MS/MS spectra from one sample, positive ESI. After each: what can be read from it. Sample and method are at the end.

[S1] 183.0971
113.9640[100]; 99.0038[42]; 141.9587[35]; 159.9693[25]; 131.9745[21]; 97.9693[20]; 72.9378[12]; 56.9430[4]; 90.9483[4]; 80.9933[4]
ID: No confident match or formula. It comes off at 306 s.

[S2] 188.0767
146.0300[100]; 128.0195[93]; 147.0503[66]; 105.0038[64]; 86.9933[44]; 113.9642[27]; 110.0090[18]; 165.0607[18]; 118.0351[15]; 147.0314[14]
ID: Unknown. It comes off at 311 s.

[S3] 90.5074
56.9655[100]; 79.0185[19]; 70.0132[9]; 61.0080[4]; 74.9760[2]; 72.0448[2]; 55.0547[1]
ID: Unknown. It comes off at 332 s.

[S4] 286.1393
112.0761[100] "C6H10NO+"; 140.0707[98] "C7H10NO2+"; 70.0658[39] "C4H8N+"; 113.9641[20]; 286.1398[19] "C12H20N3O5+ (precursor)"; 171.0764[14] "C7H11N2O3+"; 157.0975[7] "C7H13N2O2+"; 86.0968[6] "C5H12N+"; 182.0810[6] "C9H12NO3+"; 280.9242[6]
ID: C12H20N3O5+; most likely C12H19N3O5 as [M+H]+. No structure assigned. Class: Carboxylic acids and derivatives. Confidence 0.98. It comes off at 336 s.
Chance of each structure for C12H19N3O5 [M+H]+: CC(=O)N1CCCC1C(=O)NC(CCC(N)=O)C(=O)O (in silico) (15%) | none of these (85%)

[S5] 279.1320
136.0757[100] "C8H10NO+"; 116.0709[97] "C5H10NO2+"; 149.0234[31] "C8H5O3+"; 279.1337[27] "C14H19N2O4+ (precursor)"; 70.0658[14] "C4H8N+"; 213.9226[11]; 214.9218[11]; 209.9642[8]; 172.9429[8]; 195.9590[7]
ID: C14H19N2O4+; most likely C14H18N2O4 as [M+H]+. No structure assigned. Class: Carboxylic acids and derivatives. Confidence 0.94. It comes off at 343 s.
Chance of each structure for C14H18N2O4 [M+H]+: tyrosyl-proline, NC(Cc1ccc(O)cc1)C(=O)N1CCCC1C(=O)O (30%) | none of these (70%)

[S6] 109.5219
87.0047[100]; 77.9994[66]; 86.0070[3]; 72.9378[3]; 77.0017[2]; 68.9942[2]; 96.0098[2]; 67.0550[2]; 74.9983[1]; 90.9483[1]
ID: Unknown. It comes off at 348 s.

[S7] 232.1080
174.0551[100] "C10H8NO2+ loss of C2H6N2"; 232.1082[85] "C12H14N3O2+ (precursor)"; 162.0549[19] "C9H8NO2+ loss of C3H6N2"; 215.0817[14] "C12H11N2O2+ loss of NH3"; 191.0816[11] "C10H11N2O2+ loss of C2H3N"; 173.0709[6] "C10H9N2O+ loss of C2H5NO"; 174.1280[5]; 146.0604[5] "C9H8NO+ loss of C3H6N2O"; 213.9225[4]; 59.0610[3]
ID: Composition C12H14N3O2+; not identified further. Confidence 0.99. It comes off at 359 s.

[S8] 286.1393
140.0706[100] "C7H10NO2+"; 112.0760[94] "C6H10NO+"; 70.0658[61] "C4H8N+"; 127.0868[35] "C6H11N2O+"; 155.0816[22] "C7H11N2O2+"; 286.1389[10] "C12H20N3O5+ (precursor)"; 192.2236[7]; 100.8556[6]; 127.8351[6]; 65.9112[5]
ID: C12H20N3O5+; most likely C12H19N3O5 as [M+H]+. No structure assigned. Class: Carboxylic acids and derivatives. Confidence 0.97. It comes off at 360 s.
Chance of each structure for C12H19N3O5 [M+H]+: CC(=O)N1CCCC1C(=O)NC(CCC(N)=O)C(=O)O (in silico) (15%) | none of these (85%)

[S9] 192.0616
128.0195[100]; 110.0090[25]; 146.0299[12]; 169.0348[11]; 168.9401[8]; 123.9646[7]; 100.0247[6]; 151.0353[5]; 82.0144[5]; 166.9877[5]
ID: Not annotated. It comes off at 368 s.

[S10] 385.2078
229.1548[100] "C11H21N2O3+"; 70.0658[59] "C4H8N+"; 157.0610[25] "C6H9N2O3+"; 86.0969[11] "C5H12N+"; 385.2088[9] "C17H29N4O6+ (precursor)"; 72.0815[9] "C4H10N+"; 185.1638[4]; 347.2346[4]; 278.9081[4]; 176.0163[3]
ID: C17H29N4O6+; most likely C17H28N4O6 as [M+H]+. No structure assigned. Confidence 0.93. It comes off at 374 s.

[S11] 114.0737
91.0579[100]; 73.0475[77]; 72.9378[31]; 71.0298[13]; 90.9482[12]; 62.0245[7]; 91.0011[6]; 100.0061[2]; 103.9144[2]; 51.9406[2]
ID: No annotation. It comes off at 375 s.

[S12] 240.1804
195.1228[100] "C8H19O5+ loss of C2H7N"; 89.0604[33] "C4H9O2+"; 133.0860[27]; 216.1281[7]; 137.0774[7]; 198.9579[6]; 151.0964[6] "C6H15O4+ loss of C4H11NO"; 97.0466[6]
ID: C10H26NO5+; most likely C10H22O5 as [M+NH4]+. No structure assigned. Class: Organooxygen compounds. Confidence 0.94. It comes off at 376 s.
Chance of each structure for C10H22O5 [M+NH4]+: 3,6,9,12-Tetraoxatetradecan-1-ol, CCOCCOCCOCCOCCO (55%) | none of these (45%)

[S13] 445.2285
70.0658[100] "C4H8N+"; 185.0922[66] "C8H13N2O3+"; 445.2295[56] "C19H33N4O8+ (precursor)"; 157.0974[56] "C7H13N2O2+"; 243.1343[38] "C11H19N2O4+"; 314.1346[31] "C13H20N3O6+"; 227.1028[24] "C10H15N2O4+"; 358.1971[24] "C16H28N3O6+ loss of C3H5NO2"; 86.0970[22] "C5H12N+"; 359.0284[18]
ID: C19H33N4O8+; most likely C19H32N4O8 as [M+H]+. No structure assigned. Class: Polypeptides. Confidence 0.99. It comes off at 377 s.

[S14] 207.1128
207.1128[100] "C11H15N2O2+ (precursor)"; 120.0810[67] "C8H10N+ loss of C3H5NO2"; 161.1074[19] "C10H13N2+ loss of CH2O2"; 166.0863[11] "C9H12NO2+ loss of C2H3N"; 149.0598[11] "C9H9O2+ loss of C2H6N2"; 131.0493[11] "C9H7O+ loss of C2H8N2O"; 103.0546[3] "C8H7+"; 107.0496[2] "C7H7O+"; 189.1023[2] "C11H13N2O+ loss of H2O"; 190.0864[1] "C11H12NO2+ loss of NH3"
ID: Level 3: related to the [M+H]+ ion of N-acetylphenylalanine, CC(=O)NC(Cc1ccccc1)C(=O)O, with +HN -O (-0.9840 Da). Formula C11H14N2O2, [M+H]+. Reads as O replaced by NH (such as acid to amide). The formula is firmer than the structure. It comes off at 378 s.

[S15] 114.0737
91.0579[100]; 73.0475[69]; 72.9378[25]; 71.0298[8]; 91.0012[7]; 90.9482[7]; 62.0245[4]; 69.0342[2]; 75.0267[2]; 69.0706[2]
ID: No confident match or formula. It comes off at 385 s.

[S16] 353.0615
353.0617[100] "C14H13N2O9+ (precursor)"; 335.0507[35] "C14H11N2O8+ loss of H2O"; 317.0407[11] "C14H9N2O7+ loss of 2 H2O"; 299.0310[5]; 84.0449[5] "C4H6NO+"; 86.0970[4]; 148.1455[4]; 77.0297[4]; 70.0657[4] "C4H8N+"; 231.7709[3]
ID: C14H13N2O9+ fits the precursor and fragments; [M+H]+ of C14H12N2O9. Structure not assigned. It comes off at 386 s.

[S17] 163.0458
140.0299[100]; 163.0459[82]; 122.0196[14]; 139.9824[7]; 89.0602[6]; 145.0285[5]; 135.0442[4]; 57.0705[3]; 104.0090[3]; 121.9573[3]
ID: Unknown. It comes off at 394 s.

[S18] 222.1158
83.0862[100] "C6H11+"; 205.0895[33] "C9H17O3S+ loss of NH3"; 55.0550[22] "C4H7+"; 101.0965[15] "C6H13O+"; 222.1131[6]; 171.1501[4]
ID: Composition C9H20NO3S+; not identified further. Confidence 0.99. It comes off at 396 s.

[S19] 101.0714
60.0451[100] "C2H6NO+ loss of C2H3N"; 59.0611[68] "C2H7N2+ loss of C2H2O"; 101.0714[13] "C4H9N2O+ (precursor)"; 55.0550[11]; 83.0610[8] "C4H7N2+ loss of H2O"
ID: Composition C4H9N2O+; not identified further. Confidence 0.95. It comes off at 401 s.

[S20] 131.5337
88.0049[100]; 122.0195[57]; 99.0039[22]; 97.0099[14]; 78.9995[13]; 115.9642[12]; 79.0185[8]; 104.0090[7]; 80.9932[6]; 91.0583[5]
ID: No annotation. It comes off at 406 s.

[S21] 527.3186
229.1548[100] "C11H21N2O3+"; 70.0658[46] "C4H8N+"; 527.3188[23] "C24H43N6O7+ (precursor)"; 86.0969[19] "C5H12N+"; 343.1969[11]; 286.1758[10]; 155.0813[9] "C7H11N2O2+"; 127.0866[9] "C6H11N2O+"; 212.1028[8] "C9H14N3O3+"; 157.1336[7] "C8H17N2O+"
ID: C24H43N6O7+; most likely C24H42N6O7 as [M+H]+. No structure assigned. Class: Polypeptides. Confidence 0.99. It comes off at 410 s.

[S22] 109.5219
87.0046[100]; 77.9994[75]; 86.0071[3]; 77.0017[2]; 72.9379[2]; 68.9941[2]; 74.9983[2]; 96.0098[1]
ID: Unassigned. It comes off at 414 s.

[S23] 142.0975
59.0611[100] "C2H7N2+ loss of C4H5NO"; 101.0715[36] "C4H9N2O+ loss of C2H3N"; 60.0451[32] "C2H6NO+ loss of C4H6N2"; 100.0875[13] "C4H10N3+ loss of C2H2O"; 142.0977[12] "C6H12N3O+ (precursor)"; 118.9677[6]; 72.0814[4]; 113.9641[2]; 77.9683[2]
ID: Composition C6H12N3O+; not identified further. Class: Carboxylic acids and derivatives. Confidence 0.98. It comes off at 415 s.

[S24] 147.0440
147.0442[100] "C9H7O2+ (precursor)"; 119.0495[83] "C8H7O+ loss of CO"; 124.0153[22]; 91.0548[16] "C7H7+ loss of C2O2"; 123.9648[10]; 142.0255[2]; 105.9543[2]; 114.9221[1]
ID: Composition C9H7O2+; not identified further. Confidence 1.00. It comes off at 416 s.

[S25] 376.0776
314.0770[100] "C15H12N3O5+ loss of CH2O3"; 296.0666[88] "C15H10N3O4+ loss of CH4O4"; 268.0715[41] "C14H10N3O3+"; 358.0674[26] "C16H12N3O7+ loss of H2O"; 255.0403[18] "C13H7N2O4+"; 286.0819[18] "C14H12N3O4+ loss of C2H2O4"; 240.0770[8] "C13H10N3O2+"; 59.0610[6] "C2H7N2+"; 300.0136[6]; 340.0562[5] "C16H10N3O6+ loss of 2 H2O"
ID: Tentative composition C16H14N3O8+. Confidence 0.51. It comes off at 417 s.

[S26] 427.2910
229.1548[100] "C11H21N2O3+"; 70.0658[56] "C4H8N+"; 72.0814[14] "C4H10N+"; 147.0441[12] "C9H7O2+"; 171.1490[10] "C9H19N2O+"; 86.0970[10] "C5H12N+"; 215.1388[9] "C10H19N2O3+"; 167.0553[4]; 328.2220[4]; 401.8534[4]
ID: C21H39N4O5+; most likely C21H38N4O5 as [M+H]+. No structure assigned. Confidence 0.96. It comes off at 419 s.

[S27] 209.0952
192.0687[100] "C7H14NO3S+ loss of NH3"; 209.0952[63] "C7H17N2O3S+ (precursor)"; 173.0742[45] "C7H13N2OS+ loss of 2 H2O"; 72.0450[36] "C3H6NO+"; 84.9603[35]; 203.9383[22]; 138.0582[21] "C4H12NO2S+ loss of C3H5NO"; 191.0849[20] "C7H15N2O2S+ loss of H2O"; 120.0480[14] "C4H10NOS+ loss of C3H7NO2"; 185.9275[13]
ID: Composition C7H17N2O3S+; not identified further. Another ion of the same compound would help confirm this. Confidence 0.94. It comes off at 420 s.

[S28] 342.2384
229.1549[100] "C11H21N2O3+"; 70.0658[46] "C4H8N+"; 342.2390[29] "C17H32N3O4+ (precursor)"; 211.1440[16] "C11H19N2O2+"; 183.1492[14] "C10H19N2O+"; 86.0971[13] "C5H12N+"; 219.2394[3]; 239.7931[3]; 219.2506[3]; 55.0085[2]
ID: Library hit: diprotin A; C17H31N3O4; [M+H]+; CCC(C)C(N)C(=O)N1CCCC1C(=O)NC(C(=O)O)C(C)CC. A positional isomer or stereoisomer could give the same spectrum. Belongs to Carboxylic acids and derivatives. It comes off at 424 s.

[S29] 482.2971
254.1499[100] "C12H20N3O3+"; 155.0817[97] "C7H11N2O2+"; 367.2342[55] "C18H31N4O4+"; 339.2392[28] "C17H31N4O3+"; 482.2977[25] "C23H40N5O6+ (precursor)"; 226.1551[21] "C11H20N3O2+"; 70.0658[16] "C4H8N+"; 72.0815[16] "C4H10N+"; 229.1552[14] "C11H21N2O3+"; 116.0710[12] "C5H10NO2+"
ID: C23H40N5O6+; most likely C23H39N5O6 as [M+H]+. No structure assigned. Class: Polypeptides. Confidence 0.97. It comes off at 428 s.

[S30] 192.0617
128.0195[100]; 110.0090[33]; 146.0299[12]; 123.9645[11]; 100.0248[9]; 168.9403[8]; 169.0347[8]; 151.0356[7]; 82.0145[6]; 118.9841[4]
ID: No annotation. It comes off at 431 s.

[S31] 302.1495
159.0918[100] "C10H11N2+"; 285.1237[98] "C16H17N2O3+ loss of NH3"; 170.0598[29] "C11H8NO+"; 116.0707[23]; 144.0808[21] "C10H10N+"; 132.0809[20] "C9H10N+"; 114.0551[16]; 302.1494[15] "C16H20N3O3+ (precursor)"; 237.9080[13]; 130.0652[12]
ID: Tentative: trp-pro (C16H19N3O3, [M+H]+), NC(Cc1c[nH]c2ccccc12)C(=O)N1CCCC1C(=O)O, or a close isomer. Class: Organic acids and derivatives / Carboxylic acids and derivatives. It comes off at 434 s.

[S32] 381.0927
381.0929[100] "C16H17N2O9+ (precursor)"; 322.0556[53] "C14H12NO8+ loss of C2H5NO"; 349.0661[25] "C15H13N2O8+ loss of CH4O"; 363.0821[16] "C16H15N2O8+ loss of H2O"; 287.0661[15] "C14H11N2O5+ loss of C2H6O4"; 331.0562[13] "C15H11N2O7+ loss of CH6O2"; 288.0506[10] "C14H10NO6+ loss of C2H7NO3"; 304.0448[9] "C14H10NO7+ loss of C2H7NO2"; 345.0715[8] "C16H13N2O7+ loss of 2 H2O"; 303.0611[5] "C14H11N2O6+ loss of C2H6O3"
ID: Ion C16H17N2O9+; neutral C16H16N2O9, RDBE 10; structure open. It comes off at 435 s.

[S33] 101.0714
60.0451[100] "C2H6NO+ loss of C2H3N"; 59.0611[33] "C2H7N2+ loss of C2H2O"; 101.0715[11] "C4H9N2O+ (precursor)"; 55.0549[10]; 83.0611[6] "C4H7N2+ loss of H2O"
ID: Composition C4H9N2O+; not identified further. Confidence 0.95. It comes off at 435 s.

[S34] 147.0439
147.0441[100] "C9H7O2+ (precursor)"; 119.0494[77] "C8H7O+ loss of CO"; 124.0151[39]; 123.9647[22]; 91.0548[22] "C7H7+ loss of C2O2"; 105.9541[3]; 64.9279[3]; 92.1007[2]; 55.9339[2]; 106.0051[2]
ID: Composition C9H7O2+; not identified further. Confidence 1.00. It comes off at 437 s.

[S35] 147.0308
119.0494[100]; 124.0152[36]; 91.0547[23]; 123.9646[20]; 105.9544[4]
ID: No confident match or formula. It comes off at 440 s.

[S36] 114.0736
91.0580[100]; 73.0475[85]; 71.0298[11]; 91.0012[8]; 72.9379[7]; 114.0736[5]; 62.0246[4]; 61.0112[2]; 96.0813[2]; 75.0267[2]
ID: No confident match or formula. It comes off at 448 s.

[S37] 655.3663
213.0869[100] "C9H13N2O4+"; 326.1709[82]; 540.3020[65] "C25H42N5O8+"; 655.3676[62] "C30H51N6O10+ (precursor)"; 70.0658[52] "C4H8N+"; 86.0971[25] "C5H12N+"; 439.2529[25] "C16H35N6O8+"; 409.2092[24]; 522.2932[21] "C25H40N5O7+"; 427.2188[17] "C19H31N4O7+"
ID: C30H51N6O10+; most likely C30H50N6O10 as [M+H]+. No structure assigned. Confidence 0.99. It comes off at 449 s.

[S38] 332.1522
211.1328[100] "C12H19O3+"; 193.1224[51] "C12H17O2+"; 122.0274[42] "C3H8NO2S+"; 308.8688[33]; 285.8527[30]; 81.0341[12] "C5H5O+"; 175.1122[9] "C12H15O+"; 314.1427[9] "C15H24NO4S+ loss of H2O"; 217.9038[7]; 318.1445[6]
ID: C15H26NO5S+; most likely C15H25NO5S as [M+H]+. No structure assigned. Class: Carboxylic acids and derivatives. Confidence 0.95. It comes off at 455 s.

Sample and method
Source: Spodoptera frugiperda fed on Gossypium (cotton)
Mass spectrometer: Q Exactive
Preparation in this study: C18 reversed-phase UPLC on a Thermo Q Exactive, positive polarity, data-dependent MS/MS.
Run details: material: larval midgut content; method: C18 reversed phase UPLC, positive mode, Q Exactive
Project: Massive Cotton pos gutcontent faeces
